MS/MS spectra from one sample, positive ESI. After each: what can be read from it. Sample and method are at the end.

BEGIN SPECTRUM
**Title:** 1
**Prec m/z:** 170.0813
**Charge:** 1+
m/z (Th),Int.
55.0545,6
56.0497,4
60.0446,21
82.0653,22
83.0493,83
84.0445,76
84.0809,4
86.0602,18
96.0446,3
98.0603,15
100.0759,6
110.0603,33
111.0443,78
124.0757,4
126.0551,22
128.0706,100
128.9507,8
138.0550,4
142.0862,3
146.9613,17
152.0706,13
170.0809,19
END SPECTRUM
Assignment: Composition C8H12NO3+; not identified further. Possibly formed in the source. tR 118 s.
Peak formulas, by exact mass: 170.0809: C8H12NO3+ precursor; 152.0706: C8H10NO2+; 128.0706: C6H10NO2+; 126.0551: C6H8NO2+; 111.0443: C6H7O2+; 110.0603: C6H8NO+; 100.0759: C5H10NO+; 98.0603: C5H8NO+; 86.0602: C4H8NO+; 84.0445: C4H6NO+; 83.0493: C5H7O+; 82.0653: C5H8N+; 60.0446: C2H6NO+; 55.0545: C4H7+

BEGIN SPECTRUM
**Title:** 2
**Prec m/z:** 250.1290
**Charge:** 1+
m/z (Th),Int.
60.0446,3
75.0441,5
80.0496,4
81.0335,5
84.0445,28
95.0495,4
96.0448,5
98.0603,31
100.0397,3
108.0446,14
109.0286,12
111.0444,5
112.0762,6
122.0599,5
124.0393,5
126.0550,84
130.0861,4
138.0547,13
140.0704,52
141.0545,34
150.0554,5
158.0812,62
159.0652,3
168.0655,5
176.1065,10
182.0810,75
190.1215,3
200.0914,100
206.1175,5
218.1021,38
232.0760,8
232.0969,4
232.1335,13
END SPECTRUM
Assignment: C10H20NO6+; most likely C10H19NO6 as [M+H]+. No structure assigned. Class: Organooxygen compounds. tR 115 s.
Peak formulas, by exact mass: 218.1021: C9H16NO5+; 200.0914: C9H14NO4+; 182.0810: C9H12NO3+; 168.0655: C8H10NO3+; 158.0812: C7H12NO3+; 150.0554: C8H8NO2+; 141.0545: C7H9O3+; 140.0704: C7H10NO2+; 138.0547: C7H8NO2+; 130.0861: C6H12NO2+; 126.0550: C6H8NO2+; 124.0393: C6H6NO2+; 122.0599: C7H8NO+; 112.0762: C6H10NO+; 111.0444: C6H7O2+; 109.0286: C6H5O2+; 108.0446: C6H6NO+; 98.0603: C5H8NO+; 96.0448: C5H6NO+; 84.0445: C4H6NO+; 81.0335: C5H5O+; 75.0441: C3H7O2+

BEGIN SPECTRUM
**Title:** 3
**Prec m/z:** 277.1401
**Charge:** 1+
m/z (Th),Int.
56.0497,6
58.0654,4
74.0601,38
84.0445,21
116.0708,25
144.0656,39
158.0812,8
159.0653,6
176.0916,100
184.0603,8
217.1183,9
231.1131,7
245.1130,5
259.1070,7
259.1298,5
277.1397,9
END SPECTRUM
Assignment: C11H21N2O6+; most likely C11H20N2O6 as [M+H]+. No structure assigned. tR 117 s.
Peak formulas, by exact mass: 277.1397: C11H21N2O6+ precursor; 259.1298: C11H19N2O5+; 245.1130: C10H17N2O5+; 217.1183: C9H17N2O4+; 184.0603: C8H10NO4+; 176.0916: C7H14NO4+; 159.0653: C7H11O4+; 158.0812: C7H12NO3+; 144.0656: C6H10NO3+; 116.0708: C5H10NO2+; 84.0445: C4H6NO+; 74.0601: C3H8NO+; 56.0497: C3H6N+
Chance of each structure for C11H20N2O6 [M+H]+: COC(=O)CCC(NC(=O)C(N)C(C)O)C(=O)OC (in silico), p=0.13; not listed, p=0.87

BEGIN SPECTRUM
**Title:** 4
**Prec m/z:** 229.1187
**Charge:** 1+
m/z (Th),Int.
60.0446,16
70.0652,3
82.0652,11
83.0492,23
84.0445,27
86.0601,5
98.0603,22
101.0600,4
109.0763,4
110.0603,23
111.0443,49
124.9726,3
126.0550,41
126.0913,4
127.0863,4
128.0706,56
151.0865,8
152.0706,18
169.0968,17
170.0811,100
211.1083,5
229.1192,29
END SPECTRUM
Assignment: Composition C10H17N2O4+; not identified further. tR 116 s.
Peak formulas, by exact mass: 229.1192: C10H17N2O4+ precursor; 211.1083: C10H15N2O3+; 170.0811: C8H12NO3+; 169.0968: C8H13N2O2+; 152.0706: C8H10NO2+; 151.0865: C8H11N2O+; 128.0706: C6H10NO2+; 126.0913: C7H12NO+; 126.0550: C6H8NO2+; 111.0443: C6H7O2+; 110.0603: C6H8NO+; 98.0603: C5H8NO+; 86.0601: C4H8NO+; 84.0445: C4H6NO+; 83.0492: C5H7O+; 82.0652: C5H8N+; 60.0446: C2H6NO+

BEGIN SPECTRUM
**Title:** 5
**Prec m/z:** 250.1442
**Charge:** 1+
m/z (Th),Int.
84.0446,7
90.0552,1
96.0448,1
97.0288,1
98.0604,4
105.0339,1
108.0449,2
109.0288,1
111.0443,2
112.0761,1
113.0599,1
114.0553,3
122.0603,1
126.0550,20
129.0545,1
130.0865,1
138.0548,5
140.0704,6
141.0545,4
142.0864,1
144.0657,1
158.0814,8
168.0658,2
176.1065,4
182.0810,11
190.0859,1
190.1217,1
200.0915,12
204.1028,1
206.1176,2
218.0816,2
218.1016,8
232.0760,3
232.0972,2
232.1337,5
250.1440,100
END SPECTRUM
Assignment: Composition C14H20NO3+; not identified further. tR 113 s.
Peak formulas, by exact mass: 250.1440: C14H20NO3+ precursor; 232.1337: C14H18NO2+; 206.1176: C12H16NO2+; 204.1028: C12H14NO2+; 190.0859: C11H12NO2+; 182.0810: C9H12NO3+; 176.1065: C11H14NO+; 168.0658: C8H10NO3+; 158.0814: C7H12NO3+; 144.0657: C6H10NO3+; 142.0864: C7H12NO2+; 141.0545: C7H9O3+; 140.0704: C7H10NO2+; 138.0548: C7H8NO2+; 130.0865: C6H12NO2+; 129.0545: C6H9O3+; 126.0550: C6H8NO2+; 122.0603: C7H8NO+; 114.0553: C5H8NO2+; 113.0599: C6H9O2+; 112.0761: C6H10NO+; 111.0443: C6H7O2+; 109.0288: C6H5O2+; 108.0449: C6H6NO+; 105.0339: C7H5O+; 98.0604: C5H8NO+; 97.0288: C5H5O2+; 96.0448: C5H6NO+; 90.0552: C3H8NO2+; 84.0446: C4H6NO+

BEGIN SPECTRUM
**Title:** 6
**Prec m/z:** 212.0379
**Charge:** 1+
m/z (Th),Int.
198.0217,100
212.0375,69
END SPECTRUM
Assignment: Best formula C9H9NO3S as [M+H]+; not identified further. tR 125 s.
Peak formulas, by exact mass: 212.0375: C9H10NO3S+ precursor; 198.0217: C8H8NO3S+

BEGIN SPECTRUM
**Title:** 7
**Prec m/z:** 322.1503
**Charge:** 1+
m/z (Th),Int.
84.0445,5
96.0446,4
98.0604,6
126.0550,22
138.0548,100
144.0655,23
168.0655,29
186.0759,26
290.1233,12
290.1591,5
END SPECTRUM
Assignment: C13H24NO8+; most likely C13H23NO8 as [M+H]+. No structure assigned. Class: Organooxygen compounds. tR 127 s.
Peak formulas, by exact mass: 290.1233: C12H20NO7+; 186.0759: C8H12NO4+; 168.0655: C8H10NO3+; 144.0655: C6H10NO3+; 138.0548: C7H8NO2+; 126.0550: C6H8NO2+; 98.0604: C5H8NO+; 84.0445: C4H6NO+
Chance of each structure for C13H23NO8 [M+H]+: COC(=O)C(C)OC1C(O)C(CO)OC(OC)C1NC(C)=O, p=0.30; CC(=O)NC1C(OCCCCC(=O)O)OC(CO)C(O)C1O, p=0.03; not listed, p=0.67

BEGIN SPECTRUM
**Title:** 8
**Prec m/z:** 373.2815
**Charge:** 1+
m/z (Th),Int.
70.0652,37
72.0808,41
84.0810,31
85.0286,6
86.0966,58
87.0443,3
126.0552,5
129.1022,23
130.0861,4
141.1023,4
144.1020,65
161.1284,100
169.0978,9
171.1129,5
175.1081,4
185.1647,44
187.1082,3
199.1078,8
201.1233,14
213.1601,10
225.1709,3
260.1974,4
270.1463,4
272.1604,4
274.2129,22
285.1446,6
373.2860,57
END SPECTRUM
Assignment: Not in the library, but it fragments like leucylvalyllysine (CC(C)CC(N)C(=O)NC(C(=O)NC(CCCCN)C(=O)O)C(C)C) offset by +14.0157 = +CH2. Formula C18H36N4O4, [M+H]+. Most simply one more CH2 (methylated form or homolog), position undetermined. The formula is firmer than the structure. tR 122 s.
Peak formulas, by exact mass: 274.2129: C13H28N3O3+; 260.1974: C12H26N3O3+; 225.1709: C11H21N4O+; 213.1601: C11H21N2O2+; 201.1233: C9H17N2O3+; 199.1078: C9H15N2O3+; 187.1082: C8H15N2O3+; 185.1647: C10H21N2O+; 169.0978: C8H13N2O2+; 161.1284: C7H17N2O2+; 144.1020: C7H14NO2+; 141.1023: C7H13N2O+; 130.0861: C6H12NO2+; 129.1022: C6H13N2O+; 86.0966: C5H12N+; 84.0810: C5H10N+; 72.0808: C4H10N+; 70.0652: C4H8N+

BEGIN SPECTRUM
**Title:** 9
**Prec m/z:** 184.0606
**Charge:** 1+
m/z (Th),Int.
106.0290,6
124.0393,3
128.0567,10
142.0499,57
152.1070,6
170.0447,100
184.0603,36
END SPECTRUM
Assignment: C8H10NO4+; most likely C8H9NO4 as [M+H]+. No structure assigned. tR 124 s.
Peak formulas, by exact mass: 184.0603: C8H10NO4+ precursor; 170.0447: C7H8NO4+; 142.0499: C6H8NO3+; 106.0290: C6H4NO+
Chance of each structure for C8H9NO4 [M+H]+: methyl 5-(dihydroxymethyl)pyridine-2-carboxylate, COC(=O)c1ccc(C(O)O)cn1, p=0.16; not listed, p=0.84

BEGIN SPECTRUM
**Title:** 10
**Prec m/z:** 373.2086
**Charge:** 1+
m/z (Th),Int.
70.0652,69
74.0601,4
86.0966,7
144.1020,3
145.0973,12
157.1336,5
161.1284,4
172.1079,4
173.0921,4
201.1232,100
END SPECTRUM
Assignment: C16H29N4O6+; most likely C16H28N4O6 as [M+H]+. No structure assigned. tR 113 s.
Peak formulas, by exact mass: 201.1232: C9H17N2O3+; 173.0921: C7H13N2O3+; 172.1079: C7H14N3O2+; 157.1336: C8H17N2O+; 145.0973: C6H13N2O2+; 86.0966: C5H12N+; 70.0652: C4H8N+
Chance of each structure for C16H28N4O6 [M+H]+: CC(NC(=O)C(N)C(C)O)C(=O)N1CCCC1C(=O)NC(C)(C)C(=O)O (in silico), p=0.13; CC(NC(=O)C(N)C(C)O)C(=O)N1CCCC1C(=O)NCCCC(=O)O (in silico), p=0.03; not listed, p=0.84

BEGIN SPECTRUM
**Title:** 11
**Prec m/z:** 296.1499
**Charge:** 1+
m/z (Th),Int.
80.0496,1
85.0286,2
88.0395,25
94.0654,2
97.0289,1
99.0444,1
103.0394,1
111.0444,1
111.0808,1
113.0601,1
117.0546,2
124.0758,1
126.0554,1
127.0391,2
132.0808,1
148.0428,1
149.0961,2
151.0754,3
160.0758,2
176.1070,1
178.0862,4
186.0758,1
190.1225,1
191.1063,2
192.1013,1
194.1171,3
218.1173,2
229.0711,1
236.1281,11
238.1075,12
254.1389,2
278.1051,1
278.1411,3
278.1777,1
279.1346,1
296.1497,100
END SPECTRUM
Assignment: C15H22NO5+; most likely C15H21NO5 as [M+H]+. No structure assigned. tR 116 s.
Peak formulas, by exact mass: 296.1497: C15H22NO5+ precursor; 254.1389: C13H20NO4+; 238.1075: C12H16NO4+; 236.1281: C13H18NO3+; 218.1173: C13H16NO2+; 194.1171: C11H16NO2+; 192.1013: C11H14NO2+; 191.1063: C12H15O2+; 190.1225: C12H16NO+; 186.0758: C8H12NO4+; 178.0862: C10H12NO2+; 176.1070: C11H14NO+; 160.0758: C10H10NO+; 151.0754: C9H11O2+; 149.0961: C10H13O+; 132.0808: C9H10N+; 127.0391: C6H7O3+; 126.0554: C6H8NO2+; 124.0758: C7H10NO+; 117.0546: C5H9O3+; 103.0394: C4H7O3+; 97.0289: C5H5O2+; 94.0654: C6H8N+; 88.0395: C3H6NO2+; 85.0286: C4H5O2+; 80.0496: C5H6N+

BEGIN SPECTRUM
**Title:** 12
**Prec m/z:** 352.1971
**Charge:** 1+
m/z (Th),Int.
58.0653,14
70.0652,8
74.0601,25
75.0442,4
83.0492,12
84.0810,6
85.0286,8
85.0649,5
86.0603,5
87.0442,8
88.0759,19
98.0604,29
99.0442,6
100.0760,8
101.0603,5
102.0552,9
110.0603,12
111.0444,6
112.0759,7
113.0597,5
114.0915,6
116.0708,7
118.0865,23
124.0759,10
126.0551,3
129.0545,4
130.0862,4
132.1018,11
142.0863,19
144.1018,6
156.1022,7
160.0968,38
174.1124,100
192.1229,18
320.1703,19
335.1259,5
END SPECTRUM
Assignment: C15H30NO8+; most likely C15H29NO8 as [M+H]+. No structure assigned. tR 112 s.
Peak formulas, by exact mass: 320.1703: C14H26NO7+; 192.1229: C8H18NO4+; 174.1124: C8H16NO3+; 160.0968: C7H14NO3+; 156.1022: C8H14NO2+; 144.1018: C7H14NO2+; 142.0863: C7H12NO2+; 132.1018: C6H14NO2+; 130.0862: C6H12NO2+; 124.0759: C7H10NO+; 118.0865: C5H12NO2+; 116.0708: C5H10NO2+; 114.0915: C6H12NO+; 113.0597: C6H9O2+; 112.0759: C6H10NO+; 111.0444: C6H7O2+; 110.0603: C6H8NO+; 102.0552: C4H8NO2+; 101.0603: C5H9O2+; 100.0760: C5H10NO+; 99.0442: C5H7O2+; 98.0604: C5H8NO+; 88.0759: C4H10NO+; 87.0442: C4H7O2+; 86.0603: C4H8NO+; 85.0649: C5H9O+; 85.0286: C4H5O2+; 84.0810: C5H10N+; 83.0492: C5H7O+; 74.0601: C3H8NO+; 70.0652: C4H8N+; 58.0653: C3H8N+

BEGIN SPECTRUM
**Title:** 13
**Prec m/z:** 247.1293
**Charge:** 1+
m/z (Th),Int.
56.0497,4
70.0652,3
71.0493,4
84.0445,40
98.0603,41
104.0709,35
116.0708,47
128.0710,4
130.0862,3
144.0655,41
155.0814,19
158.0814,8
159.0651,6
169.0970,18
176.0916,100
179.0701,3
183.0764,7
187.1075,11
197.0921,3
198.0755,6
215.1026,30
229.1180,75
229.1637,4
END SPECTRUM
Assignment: C10H19N2O5+; most likely C10H18N2O5 as [M+H]+. No structure assigned. Class: Carboxylic acids and derivatives. tR 115 s.
Peak formulas, by exact mass: 229.1180: C10H17N2O4+; 215.1026: C9H15N2O4+; 198.0755: C9H12NO4+; 187.1075: C8H15N2O3+; 183.0764: C8H11N2O3+; 176.0916: C7H14NO4+; 169.0970: C8H13N2O2+; 159.0651: C7H11O4+; 158.0814: C7H12NO3+; 155.0814: C7H11N2O2+; 144.0655: C6H10NO3+; 116.0708: C5H10NO2+; 104.0709: C4H10NO2+; 98.0603: C5H8NO+; 84.0445: C4H6NO+; 56.0497: C3H6N+

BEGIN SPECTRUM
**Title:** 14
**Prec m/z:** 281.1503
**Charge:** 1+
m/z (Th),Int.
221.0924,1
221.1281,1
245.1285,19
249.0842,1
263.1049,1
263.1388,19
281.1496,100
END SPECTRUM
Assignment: Composition C14H21N2O4+; not identified further. tR 120 s.
Peak formulas, by exact mass: 281.1496: C14H21N2O4+ precursor; 263.1388: C14H19N2O3+; 245.1285: C14H17N2O2+; 221.1281: C12H17N2O2+
Chance of each structure for C14H20N2O4 [M+H]+: NCCCC(NC(Cc1ccccc1)C(=O)O)C(=O)O, p=0.16; 2,5-bis(propylamino)terephthalic acid, CCCNc1cc(C(=O)O)c(NCCC)cc1C(=O)O, p=0.09; not listed, p=0.75

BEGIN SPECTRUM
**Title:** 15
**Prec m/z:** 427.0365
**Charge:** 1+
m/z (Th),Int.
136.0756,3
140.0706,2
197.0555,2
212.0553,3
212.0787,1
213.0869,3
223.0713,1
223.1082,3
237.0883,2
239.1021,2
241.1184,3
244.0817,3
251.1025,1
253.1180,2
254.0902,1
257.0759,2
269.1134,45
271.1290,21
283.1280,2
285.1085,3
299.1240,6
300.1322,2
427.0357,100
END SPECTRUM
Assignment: No annotation. tR 123 s.

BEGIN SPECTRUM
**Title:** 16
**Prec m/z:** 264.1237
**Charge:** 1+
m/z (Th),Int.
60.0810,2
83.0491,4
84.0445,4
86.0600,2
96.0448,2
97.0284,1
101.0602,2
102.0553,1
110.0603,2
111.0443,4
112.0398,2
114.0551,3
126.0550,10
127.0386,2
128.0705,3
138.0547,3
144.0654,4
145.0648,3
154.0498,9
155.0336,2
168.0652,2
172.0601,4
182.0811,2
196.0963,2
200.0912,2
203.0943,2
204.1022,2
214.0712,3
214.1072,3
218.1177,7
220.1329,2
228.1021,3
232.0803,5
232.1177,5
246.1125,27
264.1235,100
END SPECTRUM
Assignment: Composition C14H18NO4+; not identified further. tR 120 s.
Peak formulas, by exact mass: 264.1235: C14H18NO4+ precursor; 246.1125: C14H16NO3+; 228.1021: C14H14NO2+; 220.1329: C13H18NO2+; 218.1177: C13H16NO2+; 214.1072: C10H16NO4+; 204.1022: C12H14NO2+; 200.0912: C9H14NO4+; 196.0963: C10H14NO3+; 182.0811: C9H12NO3+; 172.0601: C7H10NO4+; 168.0652: C8H10NO3+; 155.0336: C7H7O4+; 154.0498: C7H8NO3+; 145.0648: C10H9O+; 144.0654: C6H10NO3+; 138.0547: C7H8NO2+; 128.0705: C6H10NO2+; 127.0386: C6H7O3+; 126.0550: C6H8NO2+; 114.0551: C5H8NO2+; 112.0398: C5H6NO2+; 111.0443: C6H7O2+; 110.0603: C6H8NO+; 102.0553: C4H8NO2+; 101.0602: C5H9O2+; 97.0284: C5H5O2+; 96.0448: C5H6NO+; 86.0600: C4H8NO+; 84.0445: C4H6NO+; 83.0491: C5H7O+; 60.0810: C3H10N+

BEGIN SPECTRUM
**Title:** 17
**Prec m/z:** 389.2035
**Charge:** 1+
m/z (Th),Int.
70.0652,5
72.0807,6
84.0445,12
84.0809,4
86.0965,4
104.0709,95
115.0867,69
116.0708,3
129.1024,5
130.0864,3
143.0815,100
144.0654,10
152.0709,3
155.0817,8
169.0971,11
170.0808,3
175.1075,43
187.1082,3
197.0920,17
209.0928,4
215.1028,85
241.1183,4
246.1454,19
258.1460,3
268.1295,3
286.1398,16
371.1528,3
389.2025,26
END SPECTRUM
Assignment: C16H29N4O7+; most likely C16H28N4O7 as [M+H]+. No structure assigned. tR 121 s.
Peak formulas, by exact mass: 389.2025: C16H29N4O7+ precursor; 286.1398: C12H20N3O5+; 246.1454: C10H20N3O4+; 241.1183: C11H17N2O4+; 215.1028: C9H15N2O4+; 197.0920: C9H13N2O3+; 175.1075: C7H15N2O3+; 169.0971: C8H13N2O2+; 155.0817: C7H11N2O2+; 144.0654: C6H10NO3+; 143.0815: C6H11N2O2+; 129.1024: C6H13N2O+; 115.0867: C5H11N2O+; 104.0709: C4H10NO2+; 86.0965: C5H12N+; 84.0445: C4H6NO+; 72.0807: C4H10N+; 70.0652: C4H8N+

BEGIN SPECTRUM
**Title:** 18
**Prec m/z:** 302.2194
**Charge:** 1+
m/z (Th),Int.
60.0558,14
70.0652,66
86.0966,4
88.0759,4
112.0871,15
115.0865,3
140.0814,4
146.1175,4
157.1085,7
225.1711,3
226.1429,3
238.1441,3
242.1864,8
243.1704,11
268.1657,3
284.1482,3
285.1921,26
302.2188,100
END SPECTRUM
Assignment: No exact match. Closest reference: 2-(2-amino-5-carbamimidamidopentanamido)-3-methylpentanoic acid, CCC(C)C(NC(=O)C(N)CCCN=C(N)N)C(=O)O ([M+H]+ 288.2030), shifted by +14.0157 (+CH2). Formula C13H27N5O3, [M+H]+. The link is tentative. tR 126 s.
Peak formulas, by exact mass: 302.2188: C13H28N5O3+ precursor; 285.1921: C13H25N4O3+; 243.1704: C12H23N2O3+; 242.1864: C12H24N3O2+; 225.1711: C11H21N4O+; 157.1085: C6H13N4O+; 140.0814: C6H10N3O+; 115.0865: C5H11N2O+; 112.0871: C5H10N3+; 88.0759: C4H10NO+; 86.0966: C5H12N+; 70.0652: C4H8N+

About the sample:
Listed for the study as a whole: environmental samples, Synechococcus
MS platform: Q Exactive
Method: positive mode, Q Exactive, MS2 DDA
Material: marine DOM extract with 45 ug/mL algae extract added
Dataset: DOM LCMS Interlab Ring Trial - Lab 2
MassIVE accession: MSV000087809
